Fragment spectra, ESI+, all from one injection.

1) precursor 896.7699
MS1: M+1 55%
601.518 999 C39H69O4+
595.476 477
602.521 309
896.765 282 precursor
595.431 277
596.464 241
599.501 156 C39H67O4+
261.224 156
879.770 140 C57H101NO5+•
215.178 106
598.487 95
759.682 91 C49H91O5+
149.129 79
880.769 71
109.098 69
879.703 61
335.252 54
262.220 54
Result: Lipid: TG 54:6 (C57H98O6, [M+NH4]+). Sum composition; the individual chains are not resolved. tR 502 s. Collision energy 20.

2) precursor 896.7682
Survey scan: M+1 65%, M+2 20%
601.519 999 C39H69O4+
595.463 556 C38H61NO4+•
599.494 492 C38H65NO4+•
602.511 469 C38H68NO4+
896.763 439 precursor
597.474 351 C38H63NO4+•
600.494 293
597.491 215 C39H65O4+
599.532 175
596.467 160
261.223 147 C18H29O+
163.136 138 C11H17N+•
602.539 116 C43H70O+•
879.760 116
149.129 115
880.728 85
603.533 75 C39H71O4+
317.245 74
Result: Ion formula C57H102NO6+; adduct and structure open. Likely class: Glycerolipids. Estimated probability 0.96. tR 500 s. Collision energy 20.

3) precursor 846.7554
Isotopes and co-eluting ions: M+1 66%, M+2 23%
573.487 999 C37H65O4+
551.503 563 C35H67O4+
574.479 277
552.505 225
574.502 215 C33H68NO6+
261.220 206 C18H29O+
846.763 204 precursor
575.495 143
243.214 58
829.732 53 C53H97O6+ loss of NH3
830.741 50
575.518 48
549.485 36
135.113 36
239.235 34
547.468 31
109.101 31
576.508 29
Result: Ion formula C53H100NO6+; adduct and structure open. Likely class: Glycerolipids. Estimated probability 1.00. tR 509 s. Collision energy 20.

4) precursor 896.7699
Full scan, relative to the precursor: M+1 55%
601.522 999 C39H69O4+
896.768 591 precursor
595.462 563 C38H61NO4+•
879.740 473 C57H99O6+ loss of NH3
602.521 367
595.493 229 C36H67O6+
261.222 206 C18H29O+
880.749 140 C57H100O6+•
229.187 138
603.536 121 C39H71O4+
599.511 117
596.457 97
317.248 79 C21H33O2+
121.100 72
161.144 71
598.505 71 C35H68NO6+
341.302 69
596.504 65 C39H66NO3+
Result: Ion formula C57H102NO6+; adduct and structure open. Estimated probability 0.99. tR 502 s. Collision energy 20.

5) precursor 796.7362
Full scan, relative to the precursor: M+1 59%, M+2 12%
523.471 999 C33H63O4+
537.483 338
524.474 307
552.494 180
551.498 177
796.740 92 precursor
538.483 78 C33H64NO4+
256.262 74 C16H34NO+
509.474 67
510.435 45
525.487 43 C33H65O4+
138.137 36
496.449 35
111.116 34
109.104 31
151.150 31
495.437 28
491.284 26
Result: triacylglycerol; TG 46:0; C49H94O6; [M+NH4]+. tR 515 s. Collision energy 20.

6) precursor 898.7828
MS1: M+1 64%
601.518 999 C39H69O4+
599.503 540 C39H67O4+
602.521 401
898.782 277 precursor
600.501 271 C38H66NO4+
599.478 169
881.753 142
603.533 89 C39H71O4+
882.752 59 C56H100NO6+ loss of CH4
603.508 51
604.526 37
263.240 34
588.105 29
121.102 27
245.251 27
883.779 26
109.104 25
261.222 24
Result: Ion formula C57H104NO6+; adduct and structure open. Likely class: Glycerolipids. Estimated probability 1.00. tR 514 s. Collision energy 20.

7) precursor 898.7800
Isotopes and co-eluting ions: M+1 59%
601.517 999 C39H69O4+
599.498 630
602.522 364
898.784 258 precursor
600.505 210
603.528 145
881.758 124 C57H101O6+ loss of NH3
882.744 100
263.244 47
339.291 44 C21H39O3+
529.833 39
151.134 38
121.100 36
263.231 32
109.102 31
601.460 27
123.120 26
245.229 25
Result: Level 3: TG 54:5 | C57H100O6 | [M+NH4]+. tR 513 s. Collision energy 20.

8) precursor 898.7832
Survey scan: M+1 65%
601.521 999 C39H69O4+
599.503 640 C39H67O4+
602.516 386 C38H68NO4+
898.782 306 precursor
600.506 222
603.532 197 C39H71O4+
602.542 115
881.750 98
882.761 93
263.240 47
265.261 39
405.364 39
883.780 34
151.147 30
123.118 30
122.101 27
319.264 25
326.394 23
Result: Ion formula C57H104NO6+; adduct and structure open. Likely class: Glycerolipids. Estimated probability 1.00. tR 515 s. Collision energy 20.

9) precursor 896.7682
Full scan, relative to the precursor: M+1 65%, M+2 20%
601.518 999 C39H69O4+
599.487 579 C38H65NO4+•
599.516 375
896.757 326
879.742 285 C57H99O6+ loss of NH3
602.524 270
600.515 245
335.233 215
263.176 213
601.485 206 C38H65O5+
597.485 200 C39H65O4+
595.481 182 C35H65NO6+•
261.226 170
119.083 161
317.246 151
603.492 139
595.453 136
602.459 131
Result: Ion formula C57H102NO6+; adduct and structure open. Estimated probability 0.98. tR 500 s. Collision energy 20.

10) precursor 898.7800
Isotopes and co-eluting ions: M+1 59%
601.518 999 C39H69O4+
599.502 619 C39H67O4+
602.520 434
600.499 364 C38H66NO4+
898.784 244 precursor
881.768 138
603.531 110
882.761 92
263.234 58
109.101 45 C8H13+
602.562 44
881.732 42
135.117 41 C10H15+
317.282 40
158.097 32
883.758 32
123.117 31
599.428 28
Result: Ion formula C57H104NO6+; adduct and structure open. Likely class: Glycerolipids. Estimated probability 0.99. tR 513 s. Collision energy 20.

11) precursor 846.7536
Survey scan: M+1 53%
573.488 999 C37H65O4+
551.505 374 C35H67O4+
574.487 361
552.497 184 C34H66NO4+
549.475 175 C34H63NO4+•
575.497 171
846.755 163 precursor
829.714 137
261.220 107 C18H29O+
551.543 92
251.196 86
745.496 81
547.466 75
239.244 64
313.281 52
576.495 44
550.485 43 C34H64NO4+
553.530 39
Result: Level 3: TG 50:3 | C53H96O6 | [M+NH4]+. Only the total of carbons and double bonds is known. tR 506 s. Collision energy 20.

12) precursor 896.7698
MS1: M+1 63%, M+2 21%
601.524 999
595.470 681 C39H63O4+
602.515 601 C38H68NO4+
896.772 571 precursor
601.492 293
108.081 267
596.478 242 C39H64O4+•
261.219 237
599.507 212 C39H67O4+
317.228 164 C24H29+
600.501 154 C38H66NO4+
879.734 134
121.095 125
602.554 113 C39H72NO3+
880.732 106
603.528 93
820.737 90 C51H98NO6+ loss of C6H4
317.252 79
Result: Ion formula C57H102NO6+; adduct and structure open. Estimated probability 0.96. tR 503 s. Collision energy 20.

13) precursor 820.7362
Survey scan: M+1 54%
549.486 999 C35H65O4+
547.467 551
550.489 452
521.457 373 C33H61O4+
820.741 213 precursor
575.504 164 C37H67O4+
523.472 161 C33H63O4+
550.282 154
523.493 150
313.279 147
522.474 141
577.522 101 C37H69O4+
548.468 101
551.504 98 C35H67O4+
576.500 84 C36H66NO4+
285.240 77
575.476 73
577.543 73
Result: [M+NH4]+ of TG 48:2, C51H94O6 (rule-based lipid annotation). Sum composition; the individual chains are not resolved. tR 504 s. Collision energy 20.

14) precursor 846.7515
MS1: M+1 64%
573.480 999
574.492 851
551.504 758 C35H67O4+
846.750 623 precursor
573.506 582 C34H69O6+
575.507 396
261.220 346 C18H29O+
551.555 190 C40H71+
295.091 135
109.101 124 C8H13+
549.475 109 C34H63NO4+•
552.518 98
151.144 94
551.470 91 C34H63O5+
553.500 81
159.115 76
552.497 74 C34H66NO4+
829.718 67
Result: Lipid: TG 50:3 (C53H96O6, [M+NH4]+). Sum composition; the individual chains are not resolved. tR 512 s. Collision energy 20.

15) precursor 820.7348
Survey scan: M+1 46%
549.488 999 C35H65O4+
547.481 335
820.734 282 precursor
576.502 272 C36H66NO4+
575.515 266
521.458 240 C33H61O4+
548.473 228
550.485 215 C34H64NO4+
523.455 206
547.434 204
547.460 184 C34H61NO4+•
524.472 145
523.473 125 C33H63O4+
285.229 125
577.515 108
535.485 100
122.095 91
575.468 86
Result: Ion formula C51H98NO6+; adduct and structure open. Likely class: Glycerolipids. Estimated probability 0.95. tR 501 s. Collision energy 20.

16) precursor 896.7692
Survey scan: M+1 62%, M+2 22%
599.504 999 C39H67O4+
601.512 921
896.760 762 precursor
600.498 549 C38H66NO4+
597.487 396 C39H65O4+
602.521 328
879.752 279
595.480 150 C35H65NO6+•
261.219 147
880.729 144
598.480 142 C38H64NO4+
879.712 95
317.246 91 C21H33O2+
598.504 81 C35H68NO6+
119.085 78 C9H11+
699.560 76
398.365 70 C24H48NO3+
603.537 67
Result: The ion is best explained as C57H102NO6+. tR 499 s. Collision energy 20.

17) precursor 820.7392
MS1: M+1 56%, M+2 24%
549.488 999 C35H65O4+
575.506 424 C37H67O4+
550.487 349
521.458 271 C33H61O4+
523.476 260
820.750 166
523.452 158
123.122 155
548.483 151
547.469 147
285.252 121
548.462 118
576.499 111 C36H66NO4+
547.444 96
547.488 92
577.506 78
522.474 77
239.238 61 C16H31O+
Result: Level 3: TG 48:2 | C51H94O6 | [M+NH4]+. tR 502 s. Collision energy 20.

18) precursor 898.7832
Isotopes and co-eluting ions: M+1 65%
601.516 999 C39H69O4+
599.502 600 C39H67O4+
602.523 334
898.781 245 precursor
600.507 200
881.767 157
603.529 154
602.501 111
263.234 90
882.750 81 C56H100NO6+ loss of CH4
339.283 44
123.117 43 C9H15+
265.250 33
109.100 32
165.167 31
882.807 29
245.228 26
149.137 26
Result: triacylglycerol; TG 54:5; C57H100O6; [M+NH4]+. tR 515 s. Collision energy 20.

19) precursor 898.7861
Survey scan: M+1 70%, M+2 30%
601.520 999 C39H69O4+
599.502 602 C39H67O4+
602.520 480
898.792 189 precursor
600.503 178
881.754 161 C57H101O6+ loss of NH3
599.466 92 C38H63O5+
602.487 82
603.530 77
882.771 60
266.249 46 C17H32NO+
263.249 45
121.101 34
263.233 31
247.253 27
265.272 27
599.429 25
603.569 24
Result: Level 3: TG 54:5 | C57H100O6 | [M+NH4]+. Sum composition; the individual chains are not resolved. tR 511 s. Collision energy 20.

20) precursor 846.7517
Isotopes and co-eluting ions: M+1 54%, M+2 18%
573.493 999
574.479 775
551.499 745
575.487 349
549.484 288
261.217 263
552.509 262
573.463 235
221.085 176
109.102 163 C8H13+
313.275 143 C19H37O3+
549.514 104
574.654 102
149.134 89
545.460 87 C35H61O4+
314.275 79
575.518 78
262.223 76
Result: Lipid: TG 50:3 (C53H96O6, [M+NH4]+). tR 513 s. Collision energy 20.

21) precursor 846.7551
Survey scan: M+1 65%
573.490 999 C37H65O4+
574.490 600
551.500 452 C35H67O4+
846.745 194 precursor
575.492 188
552.500 133 C34H66NO4+
119.090 104
313.271 86
261.223 84 C18H29O+
261.212 62
317.246 55 C21H33O2+
105.069 54
552.528 48
239.235 39
576.497 37
237.225 36
829.716 36
830.757 36
Result: Lipid: TG 50:3 (C53H96O6, [M+NH4]+). Sum composition; the individual chains are not resolved. tR 507 s. Collision energy 20.

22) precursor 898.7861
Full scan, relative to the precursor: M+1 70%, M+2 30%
601.519 999 C39H69O4+
599.499 529
602.519 425
898.778 323 precursor
600.504 245
603.530 149
882.743 101
881.777 61
263.240 56
123.112 53
121.103 52
265.250 50
109.104 38
881.729 33
601.446 32
608.581 31
123.120 31
339.287 30
Result: Level 3: TG 54:5 | C57H100O6 | [M+NH4]+. tR 512 s. Collision energy 20.

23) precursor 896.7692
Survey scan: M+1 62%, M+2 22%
599.503 999 C39H67O4+
601.521 713 C39H69O4+
600.507 470
597.486 418 C39H65O4+
896.771 404 precursor
879.749 291
602.517 255 C38H68NO4+
598.492 144
601.399 137
595.473 134 C39H63O4+
261.218 99
603.526 97
263.235 78
201.156 73
409.069 72
880.721 70
880.771 68
596.486 61 C35H66NO6+
Result: Ion formula C57H102NO6+; adduct and structure open. Likely class: Glycerolipids. Estimated probability 1.00. tR 499 s. Collision energy 20.

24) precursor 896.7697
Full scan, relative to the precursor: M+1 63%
601.523 999 C39H69O4+
595.477 733
602.530 403 C39H70O4+•
896.761 379 precursor
596.475 363
261.224 231
604.521 179 C42H68O2+•
603.572 155 C40H75O3+
879.752 149
596.766 148
133.101 133 C10H13+
217.163 129
603.529 116
317.241 110
882.793 90
121.096 90
598.523 84 C39H68NO3+
299.240 83
Result: [M+NH4]+ of TG 54:6, C57H98O6 (rule-based lipid annotation). Sum composition; the individual chains are not resolved. tR 504 s. Collision energy 20.

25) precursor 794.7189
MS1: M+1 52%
523.470 999 C33H63O4+
521.452 543
524.461 417
549.484 244
535.456 233
522.468 229
551.507 218
778.694 177 C48H92NO6+ loss of CH4
495.430 150
550.487 117
552.489 115
522.429 95
525.481 91
537.483 89
314.281 84
794.712 81
285.242 71 C17H33O3+
109.104 63
Result: Level 3: TG 46:1 | C49H92O6 | [M+NH4]+. tR 499 s. Collision energy 20.

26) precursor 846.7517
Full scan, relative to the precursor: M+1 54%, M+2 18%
573.486 999 C37H65O4+
551.494 466
549.465 380
299.245 279
549.486 201 C35H65O4+
552.484 196
574.479 195
846.754 186 precursor
575.497 153
550.484 138 C34H64NO4+
261.223 114
552.522 106
121.105 104
574.499 98
553.526 96
151.112 95 C10H15O+
123.124 94
109.101 80 C8H13+
Result: Ion formula C53H100NO6+; adduct and structure open. Likely class: Glycerolipids. Estimated probability 0.98. tR 513 s. Collision energy 20.

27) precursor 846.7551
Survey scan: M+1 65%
573.485 999 C37H65O4+
551.501 433 C35H67O4+
574.487 359
846.748 249 precursor
552.505 220
575.497 165
261.225 96
574.513 89
251.230 72
549.487 71 C35H65O4+
261.215 62
576.519 62 C33H70NO6+
553.507 59
238.215 53
313.265 52
601.508 49
243.228 43
550.476 36
Result: Lipid: TG 50:3 (C53H96O6, [M+NH4]+). tR 507 s. Collision energy 20.

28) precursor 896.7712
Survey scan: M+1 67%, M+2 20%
601.520 999 C39H69O4+
602.525 544 C39H70O4+•
595.475 488 C39H63O4+
896.774 357 precursor
596.475 297
879.755 174
599.511 139
600.499 135 C38H66NO4+
597.464 128
121.093 121
149.131 109
261.223 82 C18H29O+
597.501 81
121.101 61 C9H13+
599.456 59
603.541 54
880.774 44
668.074 41
Result: Lipid: TG 54:6 (C57H98O6, [M+NH4]+). tR 501 s. Collision energy 20.

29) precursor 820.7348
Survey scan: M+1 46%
549.478 999 C34H63NO4+•
575.507 986 C37H67O4+
523.478 526
547.463 503
264.232 478 C17H30NO+
521.452 424
549.504 330
495.381 319
522.464 316
524.476 275
576.502 270 C36H66NO4+
548.495 262
548.465 246
550.485 244 C34H64NO4+
820.735 236 precursor
523.447 205
551.511 146
550.511 143
Result: Ion formula C51H98NO6+; adduct and structure open. Likely class: Glycerolipids. Estimated probability 0.97. tR 501 s. Collision energy 20.

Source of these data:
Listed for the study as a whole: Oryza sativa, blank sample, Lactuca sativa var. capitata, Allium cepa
MS platform: Waters Xevo G2 Q-Tof
Run details: tissue: leaf, stem; cultivar: Superior corn; growth med: soil (promix and vermiculite)
Data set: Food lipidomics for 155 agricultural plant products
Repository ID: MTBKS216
